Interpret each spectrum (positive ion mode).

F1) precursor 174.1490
174.1490 100 C9H20NO2+ precursor
101.0599 49 C5H9O2+ (C4H11N lost)
156.1021 36
100.0758 33 C5H10NO+ (C4H10O lost)
74.0968 17 C4H12N+ (C5H8O2 lost)
55.0548 14 C4H7+ (C5H13NO2 lost)
112.0758 10 C6H10NO+ (C3H10O lost)
83.0493 9 C5H7O+ (C4H13NO lost)
57.0704 9 C4H9+ (C5H11NO2 lost)
156.0475 5
128.0706 5
84.0810 4 C5H10N+ (C4H10O2 lost)
156.1383 4 C9H18NO+ (H2O lost)
128.1434 3 C8H18N+ (CH2O2 lost)
70.0655 3 C4H8N+ (C5H12O2 lost)
128.1069 3 C7H14NO+ (C2H6O lost)
56.0500 3 C3H6N+ (C6H14O2 lost)
146.0606 3
Interpretation: Likely formula C9H19NO2 ([M+H]+, ion C9H20NO2+). Estimated probability 0.94. Observed at 30 s.

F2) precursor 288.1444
142.0864 100 C7H12NO2+ (C6H10O4 lost)
288.1454 45 C13H22NO6+ precursor
70.0655 24 C4H8N+
100.0758 24 C5H10NO+ (C8H12O5 lost)
101.0599 22 C5H9O2+ (C8H13NO4 lost)
130.0865 18 C6H12NO2+ (C7H10O4 lost)
55.0548 18 C4H7+
87.0444 14 C4H7O2+
128.0702 14 C6H10NO2+ (C7H12O4 lost)
72.0811 13 C4H10N+
270.1331 13 C13H20NO5+ (H2O lost)
84.0810 13 C5H10N+
228.1232 12 C11H18NO4+ (C2H4O2 lost)
116.0707 12 C5H10NO2+ (C8H12O4 lost)
170.0809 11 C8H12NO3+ (C5H10O3 lost)
154.0863 11 C8H12NO2+ (C5H10O4 lost)
112.0758 11 C6H10NO+ (C7H12O5 lost)
144.1024 10 C7H14NO2+ (C6H8O4 lost)
Interpretation: Best ion formula, uncertain: C13H22NO6+. This ion alone may not settle the call. Estimated probability 0.81. Observed at 28 s.

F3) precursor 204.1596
204.1597 100 C10H22NO3+ precursor
158.1177 70 C8H16NO2+ (C2H6O lost)
186.1491 25 C10H20NO2+ (H2O lost)
101.0599 23 C5H9O2+ (C5H13NO lost)
144.1020 22 C7H14NO2+ (C3H8O lost)
86.0966 22 C5H12N+ (C5H10O3 lost)
100.0758 17 C5H10NO+ (C5H12O2 lost)
186.0581 15
87.0443 12 C4H7O2+ (C6H15NO lost)
126.0551 10
186.1133 10
102.0550 9 C4H8NO2+ (C6H14O lost)
138.0553 9
158.1534 8 C9H20NO+ (CH2O2 lost)
69.0702 8 C5H9+ (C5H13NO3 lost)
158.0810 8
55.0548 8 C4H7+ (C6H15NO3 lost)
98.0967 7 C6H12N+ (C4H10O3 lost)
Interpretation: Likely formula C10H21NO3 ([M+H]+, ion C10H22NO3+). Estimated probability 0.95. Observed at 30 s.

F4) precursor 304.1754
304.1758 100 C14H26NO6+ precursor
128.0708 79 C6H10NO2+ (C8H16O4 lost)
244.1549 28 C12H22NO4+ (C2H4O2 lost)
158.0817 20 C7H12NO3+ (C7H14O3 lost)
286.1646 19 C14H24NO5+ (H2O lost)
112.0758 18 C6H10NO+ (C8H16O5 lost)
86.0966 18 C5H12N+
101.0599 17 C5H9O2+
188.0921 17 C8H14NO4+ (C6H12O2 lost)
258.1343 17 C12H20NO5+ (C2H6O lost)
142.0867 14 C7H12NO2+ (C7H14O4 lost)
130.0866 13 C6H12NO2+ (C8H14O4 lost)
86.0602 11 C4H8NO+
100.0757 11 C5H10NO+
144.1022 11 C7H14NO2+ (C7H12O4 lost)
174.1125 10 C8H16NO3+ (C6H10O3 lost)
118.0866 10 C5H12NO2+ (C9H14O4 lost)
84.0810 9 C5H10N+
Interpretation: Composition C14H26NO6+; not identified further. Estimated probability 0.99. Observed at 27 s.

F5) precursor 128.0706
100.0758 100 C5H10NO+ (CO lost)
128.0707 88 C6H10NO2+ precursor
82.0654 29 C5H8N+ (CH2O2 lost)
84.0446 22 C4H6NO+ (C2H4O lost)
70.0655 18
72.0448 9
110.0238 9
110.0601 8
55.0549 6 C4H7+ (C2H3NO2 lost)
84.0810 5 C5H10N+ (CO2 lost)
100.0243 4
86.0602 4
101.0792 4
56.0501 3 C3H6N+ (C3H4O2 lost)
105.0036 3
81.0702 3
56.9654 3
109.0397 3
Interpretation: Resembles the [M+H-H2O]+ spectrum of 3-hydroxybutyroyl GABA (CC(O)CC(=O)NCCCC(=O)O, m/z 172.0968); the precursor differs by -C2H4O. Ion formula C6H10NO2+. The scaffold is a hypothesis. Possibly an in-source product of F4. Observed at 30 s.

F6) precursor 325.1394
325.1404 100 C15H21N2O6+ precursor
116.0707 20 C5H10NO2+
307.1291 17 C15H19N2O5+ (H2O lost)
101.0598 14 C5H9O2+
289.1182 13 C15H17N2O4+ (2 H2O lost)
307.1646 8
225.0869 8 C10H13N2O4+ (C5H8O2 lost)
70.0656 8 C4H8N+
87.0442 7 C4H7O2+
110.0715 7
154.0867 7 C8H12NO2+ (C7H9NO4 lost)
128.0707 6 C6H10NO2+ (C9H11NO4 lost)
271.1086 6 C15H15N2O3+ (3 H2O lost)
98.0603 6 C5H8NO+
55.0550 6 C4H7+
193.0985 5
162.0922 5 C10H12NO+ (C5H9NO5 lost)
224.0945 5 C14H12N2O+•
Interpretation: Best ion formula, uncertain: C15H21N2O6+. Estimated probability 0.79. Observed at 28 s.

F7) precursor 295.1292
295.1294 100 C14H19N2O5+ precursor
128.0707 11 C6H10NO2+ (C8H9NO3 lost)
196.0606 11 C9H10NO4+ (C5H9NO lost)
84.0810 11 C5H10N+
101.0600 10 C5H9O2+ (C9H10N2O3 lost)
277.1182 9 C14H17N2O4+ (H2O lost)
251.1036 7 C12H15N2O4+ (C2H4O lost)
196.0970 7 C10H14NO3+ (C4H5NO2 lost)
87.0443 6 C4H7O2+
249.1233 6 C13H17N2O3+ (CH2O2 lost)
116.0707 5 C5H10NO2+ (C9H9NO3 lost)
55.0548 5 C4H7+
124.0397 5 C6H6NO2+ (C8H13NO3 lost)
134.0600 5 C8H8NO+ (C6H11NO4 lost)
230.1400 5
180.0655 4 C9H10NO3+ (C5H9NO2 lost)
136.0620 4
166.0860 4 C9H12NO2+ (C5H7NO3 lost)
Interpretation: Composition C14H19N2O5+; not identified further. Estimated probability 0.98. Observed at 27 s.

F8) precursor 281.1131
281.1139 100 C13H17N2O5+ precursor
237.0870 25 C11H13N2O4+ (C2H4O lost)
101.0598 16 C5H9O2+ (C8H8N2O3 lost)
150.0553 15 C8H8NO2+ (C5H9NO3 lost)
263.1026 13 C13H15N2O4+ (H2O lost)
55.0548 9 C4H7+
209.0925 9 C10H13N2O3+ (C3H4O2 lost)
152.0709 8 C8H10NO2+ (C5H7NO3 lost)
116.0709 8 C5H10NO2+ (C8H7NO3 lost)
182.0812 7 C9H12NO3+ (C4H5NO2 lost)
156.1022 6 C8H14NO2+ (C5H3NO3 lost)
263.1376 6
87.0442 6 C4H7O2+ (C9H10N2O3 lost)
130.0863 5 C6H12NO2+ (C7H5NO3 lost)
83.0495 5 C5H7O+ (C8H10N2O4 lost)
136.0616 5 C4H10NO4+ (C9H7NO lost)
138.0917 5 C8H12NO+ (C5H5NO4 lost)
70.0656 5 C4H8N+
Interpretation: Composition C13H17N2O5+; not identified further. Estimated probability 0.98. Observed at 26 s.

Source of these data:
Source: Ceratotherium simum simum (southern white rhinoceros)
Instrument: Q Exactive
Study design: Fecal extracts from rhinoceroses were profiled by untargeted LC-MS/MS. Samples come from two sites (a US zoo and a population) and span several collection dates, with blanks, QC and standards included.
Setting: zoo
Extract: methanol-water (1:1)
Material: feces
Health: healthy
Method: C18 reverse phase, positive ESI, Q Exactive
Latitude and longitude as deposited: 32.88 N, 117.23 W
Sex: female
Title: SD Zoo - Rhino fecal samples 2019
Tags: Rhino, fecal
